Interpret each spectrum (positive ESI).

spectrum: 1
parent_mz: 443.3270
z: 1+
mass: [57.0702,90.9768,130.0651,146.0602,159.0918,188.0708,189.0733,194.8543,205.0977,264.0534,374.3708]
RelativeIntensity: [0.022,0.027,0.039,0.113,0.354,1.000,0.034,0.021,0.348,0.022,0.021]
label: ["C4H9+",null,"C9H8N+","C9H8NO+","C10H11N2+","C11H10NO2+",null,null,"C11H13N2O2+",null,null]
C27H42N2O3, seen as [M+H]+. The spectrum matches C16:0 N-Acyl Tryptophan, CCCCCCCCCCCCCCCC(=O)NC(Cc1c[nH]c2ccccc12)C(=O)O (MSI level 2). Chain, branch and double-bond positions are not determined. Compound class: Organic acids and derivatives / Carboxylic acids and derivatives. Eluted at 7.9 min.

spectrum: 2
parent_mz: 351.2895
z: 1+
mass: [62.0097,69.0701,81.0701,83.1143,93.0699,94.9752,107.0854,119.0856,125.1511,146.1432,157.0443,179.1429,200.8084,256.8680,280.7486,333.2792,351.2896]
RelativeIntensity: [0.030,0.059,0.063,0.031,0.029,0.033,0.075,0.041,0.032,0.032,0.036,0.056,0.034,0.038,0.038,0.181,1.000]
label: [null,"C5H9+","C6H9+",null,"C7H9+",null,"C8H11+","C9H11+",null,null,null,"C12H19O+ loss of C10H20O2",null,null,null,"C22H37O2+ loss of H2O","precursor"]
The ion is C22H39O3+. Eluted at 8.5 min.
Possible structures for C22H38O3 [M+H]+ (probability): 3,4-Dimethyl-5-pentyl-2-furanundecanoic acid, CCCCCc1oc(CCCCCCCCCCC(=O)O)c(C)c1C: 36% | CC(O)C1(O)CCC2C3CCC4(C)CC(O)CCC4(C)C3CCC21C: 6% | CC(=O)OCCC(C)CCC1C(C)=CCC2C(C)(C)C(O)CCC12C: 5% | CC=C(O)CC=CCC1C2CCC(O2)C1CCC(O)CCCCCC: 4% | not listed: 49%

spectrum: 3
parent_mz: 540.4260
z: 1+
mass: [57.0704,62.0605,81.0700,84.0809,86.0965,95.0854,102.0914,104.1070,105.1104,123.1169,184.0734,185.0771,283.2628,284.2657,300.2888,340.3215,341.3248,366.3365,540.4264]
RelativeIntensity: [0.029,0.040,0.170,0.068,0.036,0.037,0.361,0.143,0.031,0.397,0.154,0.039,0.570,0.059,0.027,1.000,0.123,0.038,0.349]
label: [null,"C2H8NO+","C6H9+","C5H10N+",null,null,"C5H12NO+","C5H14NO+",null,"C9H15+","C9H12O4+•",null,"C18H35O2+",null,null,"C21H42NO2+",null,null,"precursor"]
C31H58NO6+; most likely C31H57NO6 as [M+H]+. No structure assigned. Likely class: Fatty Acyls. Eluted at 7.2 min.
Possible structures for C31H57NO6 [M+H]+ (probability): CCCCCCCCCCCCCCCC(=O)OCCN1C(C)(C)CC(OC(=O)CCC(=O)O)CC1(C)C (in silico): 23% | not listed: 77%

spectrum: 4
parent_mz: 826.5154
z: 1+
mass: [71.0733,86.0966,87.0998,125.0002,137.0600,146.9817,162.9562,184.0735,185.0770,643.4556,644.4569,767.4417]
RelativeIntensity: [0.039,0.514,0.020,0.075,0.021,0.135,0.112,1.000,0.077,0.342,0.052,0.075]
label: [null,"C5H12N+",null,null,null,"C2H5NaO4P+",null,null,null,null,null,null]
The ion is C42H78NNaO11P+. Likely class: Glycerophospholipids. Eluted at 8.4 min.

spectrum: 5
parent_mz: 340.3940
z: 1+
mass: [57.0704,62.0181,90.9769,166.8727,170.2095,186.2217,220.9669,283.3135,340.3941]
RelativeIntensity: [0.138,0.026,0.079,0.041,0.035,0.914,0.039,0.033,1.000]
label: ["C4H9+",null,null,null,null,"C12H28N+ loss of C11H22",null,null,"precursor"]
The ion is C23H50N+. Likely class: Organonitrogen compounds. Eluted at 7.4 min.
